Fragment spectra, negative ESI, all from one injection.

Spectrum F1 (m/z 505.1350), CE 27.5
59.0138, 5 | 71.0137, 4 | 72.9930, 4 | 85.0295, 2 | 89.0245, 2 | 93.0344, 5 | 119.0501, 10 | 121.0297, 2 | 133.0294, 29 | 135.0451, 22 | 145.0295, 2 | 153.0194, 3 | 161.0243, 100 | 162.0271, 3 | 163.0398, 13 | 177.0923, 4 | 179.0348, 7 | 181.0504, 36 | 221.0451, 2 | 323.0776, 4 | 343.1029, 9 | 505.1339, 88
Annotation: C24H25O12-; most likely C24H26O12 as [M-H]-. No structure assigned. Estimated probability 0.99.
Peak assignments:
505.1339 = precursor
323.0776 = C15H15O8-
181.0504 = C9H9O4-
179.0348 = C9H7O4-
163.0398 = C9H7O3-
161.0243 = C9H5O3-
135.0451 = C8H7O2-
133.0294 = C8H5O2-
119.0501 = C8H7O-
93.0344 = C6H5O-
59.0138 = C2H3O2-

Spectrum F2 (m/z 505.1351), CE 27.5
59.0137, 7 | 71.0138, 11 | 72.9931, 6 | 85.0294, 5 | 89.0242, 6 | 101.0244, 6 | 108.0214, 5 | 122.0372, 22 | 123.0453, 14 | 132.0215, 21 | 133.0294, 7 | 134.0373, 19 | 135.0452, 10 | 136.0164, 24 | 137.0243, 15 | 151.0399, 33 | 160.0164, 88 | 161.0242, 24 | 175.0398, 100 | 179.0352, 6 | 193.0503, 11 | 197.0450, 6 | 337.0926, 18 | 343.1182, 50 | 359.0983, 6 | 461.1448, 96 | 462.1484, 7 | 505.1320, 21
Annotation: C24H25O12-; most likely C24H26O12 as [M-H]-. No structure assigned. Estimated probability 0.92.
Peak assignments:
505.1320 = precursor
359.0983 = C15H19O10-
337.0926 = C16H17O8-
197.0450 = C9H9O5-
193.0503 = C10H9O4-
179.0352 = C9H7O4-
175.0398 = C10H7O3-
161.0242 = C9H5O3-
151.0399 = C8H7O3-
137.0243 = C7H5O3-
136.0164 = C7H4O3-•
135.0452 = C8H7O2-
134.0373 = C8H6O2-•
133.0294 = C8H5O2-
123.0453 = C7H7O2-
122.0372 = C7H6O2-•
101.0244 = C4H5O3-
89.0242 = C3H5O3-
85.0294 = C4H5O2-
72.9931 = C2HO3-
71.0138 = C3H3O2-
59.0137 = C2H3O2-

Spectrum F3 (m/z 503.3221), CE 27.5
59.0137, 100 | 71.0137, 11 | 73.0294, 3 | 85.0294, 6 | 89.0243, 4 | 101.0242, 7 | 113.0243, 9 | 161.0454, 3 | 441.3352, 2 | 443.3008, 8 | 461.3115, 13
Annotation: C26H47O9-; most likely C26H48O9 as [M-H]-. No structure assigned. Likely class: Fatty Acyls. Estimated probability 0.99.
Peak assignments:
113.0243 = C5H5O3-
101.0242 = C4H5O3-
85.0294 = C4H5O2-
71.0137 = C3H3O2-
59.0137 = C2H3O2-

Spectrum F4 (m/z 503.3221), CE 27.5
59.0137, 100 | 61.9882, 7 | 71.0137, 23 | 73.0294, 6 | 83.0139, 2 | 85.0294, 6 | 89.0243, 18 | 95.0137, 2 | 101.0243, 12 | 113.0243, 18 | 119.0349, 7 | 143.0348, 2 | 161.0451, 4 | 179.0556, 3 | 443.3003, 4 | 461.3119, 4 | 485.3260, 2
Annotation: C26H47O9-; most likely C26H48O9 as [M-H]-. No structure assigned. Estimated probability 0.97.
Peak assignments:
461.3119 = C24H45O8- (loss of C2H2O)
119.0349 = C4H7O4-
113.0243 = C5H5O3-
101.0243 = C4H5O3-
89.0243 = C3H5O3-
85.0294 = C4H5O2-
73.0294 = C3H5O2-
71.0137 = C3H3O2-
59.0137 = C2H3O2-

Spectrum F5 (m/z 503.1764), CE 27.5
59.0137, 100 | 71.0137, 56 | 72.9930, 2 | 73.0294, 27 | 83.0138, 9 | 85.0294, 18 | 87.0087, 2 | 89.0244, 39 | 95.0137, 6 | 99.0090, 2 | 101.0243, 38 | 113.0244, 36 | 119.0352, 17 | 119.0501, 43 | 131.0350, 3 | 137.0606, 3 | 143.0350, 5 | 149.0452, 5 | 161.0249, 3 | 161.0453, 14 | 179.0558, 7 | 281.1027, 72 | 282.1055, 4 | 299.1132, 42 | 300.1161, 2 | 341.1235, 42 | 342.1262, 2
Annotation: C22H31O13-; most likely C22H32O13 as [M-H]-. No structure assigned. Estimated probability 0.98.
Peak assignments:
179.0558 = C6H11O6-
161.0453 = C6H9O5-
149.0452 = C5H9O5-
143.0350 = C6H7O4-
119.0501 = C8H7O-
119.0352 = C4H7O4-
113.0244 = C5H5O3-
101.0243 = C4H5O3-
95.0137 = C5H3O2-
89.0244 = C3H5O3-
85.0294 = C4H5O2-
83.0138 = C4H3O2-
73.0294 = C3H5O2-
71.0137 = C3H3O2-
59.0137 = C2H3O2-

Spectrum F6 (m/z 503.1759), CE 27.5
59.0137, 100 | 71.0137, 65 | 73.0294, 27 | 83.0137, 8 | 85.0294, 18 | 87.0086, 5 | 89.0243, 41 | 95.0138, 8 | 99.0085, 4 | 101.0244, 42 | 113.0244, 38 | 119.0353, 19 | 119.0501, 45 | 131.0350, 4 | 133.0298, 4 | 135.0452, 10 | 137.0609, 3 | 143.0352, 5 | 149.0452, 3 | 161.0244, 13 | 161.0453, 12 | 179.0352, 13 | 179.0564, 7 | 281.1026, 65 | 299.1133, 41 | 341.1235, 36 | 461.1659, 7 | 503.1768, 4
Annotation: C22H31O13-; most likely C22H32O13 as [M-H]-. No structure assigned. Estimated probability 0.99.
Peak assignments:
503.1768 = precursor
179.0564 = C6H11O6-
179.0352 = C9H7O4-
161.0453 = C6H9O5-
161.0244 = C9H5O3-
143.0352 = C6H7O4-
135.0452 = C8H7O2-
131.0350 = C5H7O4-
119.0501 = C8H7O-
119.0353 = C4H7O4-
113.0244 = C5H5O3-
101.0244 = C4H5O3-
95.0138 = C5H3O2-
89.0243 = C3H5O3-
87.0086 = C3H3O3-
85.0294 = C4H5O2-
83.0137 = C4H3O2-
73.0294 = C3H5O2-
71.0137 = C3H3O2-
59.0137 = C2H3O2-

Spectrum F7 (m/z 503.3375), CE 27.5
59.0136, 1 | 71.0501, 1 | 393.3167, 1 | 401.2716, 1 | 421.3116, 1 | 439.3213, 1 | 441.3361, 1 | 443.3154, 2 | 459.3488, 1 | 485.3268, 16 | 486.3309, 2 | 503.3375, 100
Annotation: Composition C30H47O6-; not identified further. Likely class: Prenol lipids. Estimated probability 1.00.
Peak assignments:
503.3375 = precursor
485.3268 = C30H45O5- (loss of H2O)
459.3488 = C29H47O4- (loss of CO2)
421.3116 = C29H41O2- (loss of CH6O4)
401.2716 = C25H37O4-
71.0501 = C4H7O-
59.0136 = C2H3O2-

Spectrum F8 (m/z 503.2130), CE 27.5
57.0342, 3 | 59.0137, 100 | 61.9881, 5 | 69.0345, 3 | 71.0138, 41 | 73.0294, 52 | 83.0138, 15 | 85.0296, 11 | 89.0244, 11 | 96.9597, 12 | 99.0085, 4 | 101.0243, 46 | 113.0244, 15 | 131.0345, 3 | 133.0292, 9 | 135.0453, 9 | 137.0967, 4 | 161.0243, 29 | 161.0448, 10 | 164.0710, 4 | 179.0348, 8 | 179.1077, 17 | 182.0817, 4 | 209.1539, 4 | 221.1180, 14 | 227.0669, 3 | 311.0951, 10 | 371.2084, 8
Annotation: Composition C23H35O12-; not identified further. Estimated probability 0.91.
Peak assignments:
371.2084 = C19H31O7-
221.1180 = C13H17O3-
179.1077 = C11H15O2-
179.0348 = C9H7O4-
161.0243 = C9H5O3-
137.0967 = C9H13O-
135.0453 = C8H7O2-
133.0292 = C8H5O2-
113.0244 = C5H5O3-
101.0243 = C4H5O3-
89.0244 = C3H5O3-
85.0296 = C4H5O2-
83.0138 = C4H3O2-
73.0294 = C3H5O2-
71.0138 = C3H3O2-
59.0137 = C2H3O2-

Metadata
Species named by the depositors: Osmanthus fragrans
Acquired on: Q Exactive
Data set: Reference metabolome of Osmanthus fragrans, several tissues, redundant spectra removed
